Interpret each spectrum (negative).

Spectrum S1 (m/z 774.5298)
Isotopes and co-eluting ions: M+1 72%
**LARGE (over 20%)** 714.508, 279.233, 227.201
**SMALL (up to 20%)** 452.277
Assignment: Lipid: PC 14:0_18:2 (C40H76NO8P, [M+HCOO]-). Observed at 11.7 min. Energy setting: 21.5.
Annotated peaks: m/z 714.508 C39H73NO8P- loss of C2H4O2; m/z 279.233 C18H31O2-; m/z 227.201 C14H27O2-

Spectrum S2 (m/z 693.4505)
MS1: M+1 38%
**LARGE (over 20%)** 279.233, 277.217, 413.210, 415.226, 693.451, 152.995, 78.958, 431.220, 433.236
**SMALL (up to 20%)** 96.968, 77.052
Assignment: Fragments are those of a phosphatidic acid. Mass fits PA 18:2_18:3, C39H67O8P, as [M-H]-. Chain lengths come from the fragments; sn-positions and double-bond positions are open. Observed at 11.4 min. Energy setting: 21.5.
Annotated peaks: m/z 693.451 C39H66O8P- precursor; m/z 433.236 C21H38O7P-; m/z 431.220 C21H36O7P-; m/z 415.226 C21H36O6P-; m/z 413.210 C21H34O6P-; m/z 279.233 C18H31O2-; m/z 277.217 C18H29O2-

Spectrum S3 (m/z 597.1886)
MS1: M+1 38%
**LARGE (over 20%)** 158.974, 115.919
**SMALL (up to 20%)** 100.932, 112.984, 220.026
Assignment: Not annotated. Observed at 11.6 min. Energy setting: 21.5.

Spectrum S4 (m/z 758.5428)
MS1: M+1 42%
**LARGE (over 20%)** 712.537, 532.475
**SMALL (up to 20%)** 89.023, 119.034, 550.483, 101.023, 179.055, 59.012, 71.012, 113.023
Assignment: Composition C41H76NO11-; not identified further. Likely class: Sphingolipids. Confidence 1.00. Observed at 11.8 min. Energy setting: 21.5.
Annotated peaks: m/z 712.537 C40H74NO9- loss of CH2O2; m/z 550.483 C34H64NO4-; m/z 532.475 C34H62NO3-; m/z 179.055 C6H11O6-

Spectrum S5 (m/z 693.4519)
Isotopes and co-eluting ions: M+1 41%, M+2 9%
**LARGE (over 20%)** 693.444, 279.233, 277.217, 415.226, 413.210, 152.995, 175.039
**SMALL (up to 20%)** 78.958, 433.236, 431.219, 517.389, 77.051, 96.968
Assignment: PA 18:2_18:3, C39H67O8P, [M-H]-; phosphatidic acid by its class-specific fragments. Observed at 11.8 min. Energy setting: 21.5.
Annotated peaks: m/z 693.444 C39H66O8P- precursor; m/z 517.389 C32H53O5- loss of C7H13O3P; m/z 433.236 C21H38O7P-; m/z 431.219 C21H36O7P-; m/z 415.226 C21H36O6P-; m/z 413.210 C21H34O6P-; m/z 279.233 C18H31O2-; m/z 277.217 C18H29O2-; m/z 175.039 C10H7O3-

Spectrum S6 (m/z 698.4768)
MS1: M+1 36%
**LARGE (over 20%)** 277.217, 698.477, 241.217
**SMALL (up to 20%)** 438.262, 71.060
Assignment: phosphatidylethanolamine; PE 15:0_18:3; C38H70NO8P; [M-H]-. Observed at 11.6 min. Energy setting: 21.5.
Annotated peaks: m/z 698.477 C38H69NO8P- precursor; m/z 438.262 C20H41NO7P-; m/z 277.217 C18H29O2-; m/z 241.217 C15H29O2-

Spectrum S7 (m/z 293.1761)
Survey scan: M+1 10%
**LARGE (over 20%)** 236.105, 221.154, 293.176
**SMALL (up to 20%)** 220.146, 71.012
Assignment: Likely formula C17H26O4 ([M-H]-, ion C17H25O4-). Confidence 0.99. Observed at 11.4 min. Energy setting: 21.5.
Annotated peaks: m/z 293.176 C17H25O4- precursor; m/z 236.105 C13H16O4-•; m/z 221.154 C14H21O2- loss of C3H4O2
Candidates for C17H26O4 [M-H]-, with the chance of each: CC(C)(C)C1=CC(O)(CCC(=O)O)C=C(C(C)(C)C)C1=O (0.37); CCOC(=O)C1=CC(O)(C(C)(C)C)C(=O)C(C(C)(C)C)=C1 (0.04); (3,5-ditert-butyl-4-hydroxyphenyl) 3-hydroxypropanoate, CC(C)(C)c1cc(OC(=O)CCO)cc(C(C)(C)C)c1O (0.04); something else (0.55)

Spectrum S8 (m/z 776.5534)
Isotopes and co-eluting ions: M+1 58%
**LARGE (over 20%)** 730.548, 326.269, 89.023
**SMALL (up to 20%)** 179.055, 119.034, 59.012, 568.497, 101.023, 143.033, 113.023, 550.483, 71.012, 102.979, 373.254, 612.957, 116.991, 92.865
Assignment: Composition C41H78NO12-; not identified further. Confidence 0.99. Observed at 11.1 min. Energy setting: 21.5.
Annotated peaks: m/z 730.548 C40H76NO10- loss of CH2O2; m/z 550.483 C34H64NO4-; m/z 373.254 C27H33O-; m/z 326.269 C19H36NO3-

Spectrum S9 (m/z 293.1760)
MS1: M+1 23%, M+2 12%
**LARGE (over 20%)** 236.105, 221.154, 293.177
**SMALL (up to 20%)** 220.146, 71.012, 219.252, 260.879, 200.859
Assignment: Likely formula C17H26O4 ([M-H]-, ion C17H25O4-). Confidence 0.99. Observed at 11.6 min. Energy setting: 21.5.
Annotated peaks: m/z 293.177 C17H25O4- precursor; m/z 236.105 C13H16O4-•; m/z 221.154 C14H21O2- loss of C3H4O2
Candidates for C17H26O4 [M-H]-, with the chance of each: CC(C)(C)C1=CC(O)(CCC(=O)O)C=C(C(C)(C)C)C1=O (0.37); CCOC(=O)C1=CC(O)(C(C)(C)C)C(=O)C(C(C)(C)C)=C1 (0.04); (3,5-ditert-butyl-4-hydroxyphenyl) 3-hydroxypropanoate, CC(C)(C)c1cc(OC(=O)CCO)cc(C(C)(C)C)c1O (0.04); something else (0.55)

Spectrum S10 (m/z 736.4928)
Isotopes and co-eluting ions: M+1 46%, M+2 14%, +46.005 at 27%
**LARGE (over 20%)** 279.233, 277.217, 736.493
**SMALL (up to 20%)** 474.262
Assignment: Level 3: PE 18:2_18:3 | C41H72NO8P | [M-H]-. Chain lengths come from the fragments; sn-positions and double-bond positions are open. Observed at 11.6 min. Energy setting: 21.5.
Annotated peaks: m/z 736.493 C41H71NO8P- precursor; m/z 474.262 C23H41NO7P-; m/z 279.233 C18H31O2-; m/z 277.217 C18H29O2-

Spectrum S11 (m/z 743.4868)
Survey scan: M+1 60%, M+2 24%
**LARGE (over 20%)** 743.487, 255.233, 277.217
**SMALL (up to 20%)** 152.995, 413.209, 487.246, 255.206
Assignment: Fragments are those of a phosphatidylglycerol (or its isomer BMP). Mass fits PG 16:0_18:3, C40H73O10P, as [M-H]-. Observed at 11.6 min. Energy setting: 21.5.
Annotated peaks: m/z 743.487 C40H72O10P- precursor; m/z 487.246 C24H40O8P-; m/z 277.217 C18H29O2-; m/z 255.233 C16H31O2-

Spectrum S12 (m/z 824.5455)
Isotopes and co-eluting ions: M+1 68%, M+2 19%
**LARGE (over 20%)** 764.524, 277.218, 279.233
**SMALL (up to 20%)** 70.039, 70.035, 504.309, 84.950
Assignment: [M+HCOO]- of PC 18:2_18:3, C44H78NO8P (rule-based lipid annotation). Observed at 11.7 min. Energy setting: 21.5.
Annotated peaks: m/z 764.524 C43H75NO8P- loss of C2H4O2; m/z 504.309 C25H47NO7P-; m/z 279.233 C18H31O2-; m/z 277.218 C18H29O2-

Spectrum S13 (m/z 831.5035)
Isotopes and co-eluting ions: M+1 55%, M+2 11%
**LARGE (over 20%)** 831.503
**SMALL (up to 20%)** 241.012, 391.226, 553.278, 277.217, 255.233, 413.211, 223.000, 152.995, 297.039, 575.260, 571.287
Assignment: phosphatidylinositol; PI 16:0_18:3; C43H77O13P; [M-H]-. Observed at 11.1 min. Energy setting: 21.5.
Annotated peaks: m/z 831.503 C43H76O13P- precursor; m/z 553.278 C25H46O11P-; m/z 413.211 C21H34O6P-; m/z 391.226 C19H36O6P-; m/z 297.039 C9H14O9P-; m/z 277.217 C18H29O2-; m/z 255.233 C16H31O2-; m/z 241.012 C6H10O8P-; m/z 223.000 C6H8O7P-; m/z 152.995 C3H6O5P-

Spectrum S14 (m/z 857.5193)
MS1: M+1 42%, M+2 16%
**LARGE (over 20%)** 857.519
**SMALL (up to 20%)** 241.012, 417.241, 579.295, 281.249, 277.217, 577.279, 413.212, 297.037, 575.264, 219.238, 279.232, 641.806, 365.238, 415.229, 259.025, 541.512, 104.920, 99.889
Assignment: Level 3: PI 36:4 | C45H79O13P | [M-H]-. Observed at 11.6 min. Energy setting: 21.5.
Annotated peaks: m/z 857.519 C45H78O13P- precursor; m/z 579.295 C27H48O11P-; m/z 577.279 C27H46O11P-; m/z 417.241 C21H38O6P-; m/z 415.229 C28H31O3-; m/z 413.212 C28H29O3-; m/z 281.249 C18H33O2-; m/z 279.232 C18H31O2-; m/z 277.217 C18H29O2-; m/z 259.025 C13H7O6-; m/z 241.012 C6H10O8P-

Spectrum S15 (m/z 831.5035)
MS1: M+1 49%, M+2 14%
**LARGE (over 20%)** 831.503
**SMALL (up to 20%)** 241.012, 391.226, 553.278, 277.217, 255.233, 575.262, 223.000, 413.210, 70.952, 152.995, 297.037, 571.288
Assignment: phosphatidylinositol; PI 16:0_18:3; C43H77O13P; [M-H]-. Double-bond positions are not determined. Observed at 11.5 min. Energy setting: 21.5.
Annotated peaks: m/z 831.503 C43H76O13P- precursor; m/z 575.262 C27H44O11P-; m/z 571.288 C25H48O12P-; m/z 553.278 C25H46O11P-; m/z 413.210 C21H34O6P-; m/z 391.226 C19H36O6P-; m/z 297.037 C9H14O9P-; m/z 277.217 C18H29O2-; m/z 255.233 C16H31O2-; m/z 241.012 C6H10O8P-

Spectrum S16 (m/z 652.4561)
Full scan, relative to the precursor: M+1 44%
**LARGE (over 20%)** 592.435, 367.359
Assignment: LPC 24:0, C32H66NO7P, [M+HCOO]-; lysophosphatidylcholine by its class-specific fragments. The spectrum gives chain length, not branching or attachment site. Observed at 11.3 min. Energy setting: 21.5.
Annotated peaks: m/z 592.435 C31H63NO7P- loss of C2H4O2; m/z 367.359 C24H47O2-

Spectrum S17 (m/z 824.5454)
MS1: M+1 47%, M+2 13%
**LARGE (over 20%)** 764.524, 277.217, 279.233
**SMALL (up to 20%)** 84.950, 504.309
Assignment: PC 18:2_18:3, C44H78NO8P, [M+HCOO]-; phosphatidylcholine by its class-specific fragments. Observed at 11.5 min. Energy setting: 21.5.
Annotated peaks: m/z 764.524 C43H75NO8P- loss of C2H4O2; m/z 504.309 C25H47NO7P-; m/z 279.233 C18H31O2-; m/z 277.217 C18H29O2-

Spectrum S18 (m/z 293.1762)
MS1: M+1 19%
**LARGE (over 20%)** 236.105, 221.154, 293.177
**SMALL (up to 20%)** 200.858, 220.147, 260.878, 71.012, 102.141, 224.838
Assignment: Likely formula C17H26O4 ([M-H]-, ion C17H25O4-). Confidence 0.99. Observed at 11.0 min. Energy setting: 21.5.
Annotated peaks: m/z 293.177 C17H25O4- precursor; m/z 236.105 C13H16O4-•; m/z 221.154 C14H21O2- loss of C3H4O2; m/z 220.147 C14H20O2-•
Candidates for C17H26O4 [M-H]-, with the chance of each: CC(C)(C)C1=CC(O)(CCC(=O)O)C=C(C(C)(C)C)C1=O (0.37); CCOC(=O)C1=CC(O)(C(C)(C)C)C(=O)C(C(C)(C)C)=C1 (0.04); (3,5-ditert-butyl-4-hydroxyphenyl) 3-hydroxypropanoate, CC(C)(C)c1cc(OC(=O)CCO)cc(C(C)(C)C)c1O (0.04); something else (0.55)

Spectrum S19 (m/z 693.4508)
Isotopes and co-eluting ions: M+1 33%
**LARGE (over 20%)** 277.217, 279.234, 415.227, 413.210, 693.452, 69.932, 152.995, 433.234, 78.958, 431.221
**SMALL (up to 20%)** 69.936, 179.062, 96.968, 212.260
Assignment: PA 18:2_18:3, C39H67O8P, [M-H]-; phosphatidic acid by its class-specific fragments. Chain lengths come from the fragments; sn-positions and double-bond positions are open. Observed at 11.2 min. Energy setting: 21.5.
Annotated peaks: m/z 693.452 C39H66O8P- precursor; m/z 431.221 C21H36O7P-; m/z 415.227 C21H36O6P-; m/z 413.210 C21H34O6P-; m/z 279.234 C18H31O2-; m/z 277.217 C18H29O2-

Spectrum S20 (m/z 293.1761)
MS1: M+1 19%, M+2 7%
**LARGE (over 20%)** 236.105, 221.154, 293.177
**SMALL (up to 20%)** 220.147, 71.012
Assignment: Composition C17H25O4-; not identified further. Confidence 1.00. Observed at 11.8 min. Energy setting: 21.5.
Annotated peaks: m/z 293.177 C17H25O4- precursor; m/z 236.105 C13H16O4-•; m/z 221.154 C14H21O2- loss of C3H4O2

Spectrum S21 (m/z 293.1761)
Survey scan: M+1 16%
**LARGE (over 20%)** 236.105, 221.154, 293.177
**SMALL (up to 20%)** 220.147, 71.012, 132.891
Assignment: Composition C17H25O4-; not identified further. Confidence 1.00. Observed at 11.3 min. Energy setting: 21.5.
Annotated peaks: m/z 293.177 C17H25O4- precursor; m/z 236.105 C13H16O4-•; m/z 221.154 C14H21O2- loss of C3H4O2; m/z 220.147 C14H20O2-•

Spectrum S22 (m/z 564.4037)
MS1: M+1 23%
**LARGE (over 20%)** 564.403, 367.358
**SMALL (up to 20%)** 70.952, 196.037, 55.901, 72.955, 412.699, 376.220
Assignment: Lipid: LPE 24:0 (C29H60NO7P, [M-H]-). Branching and the place of the chain on the backbone are not determined. Observed at 11.4 min. Energy setting: 21.5.
Annotated peaks: m/z 564.403 C29H59NO7P- precursor; m/z 367.358 C24H47O2- loss of C5H12NO5P

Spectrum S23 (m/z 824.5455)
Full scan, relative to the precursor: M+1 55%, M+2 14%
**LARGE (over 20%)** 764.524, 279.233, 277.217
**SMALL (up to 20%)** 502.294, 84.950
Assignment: Head-group and chain ions give phosphatidylcholine: PC 18:2_18:3, C44H78NO8P, [M+HCOO]-. Double-bond positions are not determined. Observed at 11.2 min. Energy setting: 21.5.
Annotated peaks: m/z 764.524 C43H75NO8P- loss of C2H4O2; m/z 502.294 C25H45NO7P-; m/z 279.233 C18H31O2-; m/z 277.217 C18H29O2-

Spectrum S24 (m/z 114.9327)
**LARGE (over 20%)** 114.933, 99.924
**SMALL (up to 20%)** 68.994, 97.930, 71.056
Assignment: No annotation. Observed at 11.6 min. Energy setting: 21.5.

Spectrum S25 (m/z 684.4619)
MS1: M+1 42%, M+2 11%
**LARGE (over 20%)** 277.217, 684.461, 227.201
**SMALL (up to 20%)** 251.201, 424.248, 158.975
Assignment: Likely formula C37H68NO8P ([M-H]-, ion C37H67NO8P-). Likely class: Glycerophospholipids. Confidence 0.98. Observed at 11.2 min. Energy setting: 21.5.
Annotated peaks: m/z 684.461 C37H67NO8P- precursor; m/z 424.248 C19H39NO7P-; m/z 277.217 C18H29O2-; m/z 251.201 C16H27O2-; m/z 227.201 C14H27O2-

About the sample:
Organism: Solanum lycopersicum
Mass spectrometer: Thermo Q Exactive Plus Orbitrap
Study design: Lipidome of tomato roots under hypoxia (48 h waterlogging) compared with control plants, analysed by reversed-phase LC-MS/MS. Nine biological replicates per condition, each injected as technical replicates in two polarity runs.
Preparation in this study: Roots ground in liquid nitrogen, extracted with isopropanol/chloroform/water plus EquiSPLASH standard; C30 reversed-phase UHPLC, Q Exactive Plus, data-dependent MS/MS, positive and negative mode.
Material: roots
Treatment: control (no waterlogging)
Strain: Moneymaker
Extract: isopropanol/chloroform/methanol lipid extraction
Method: C30 reversed phase, negative mode
Dataset: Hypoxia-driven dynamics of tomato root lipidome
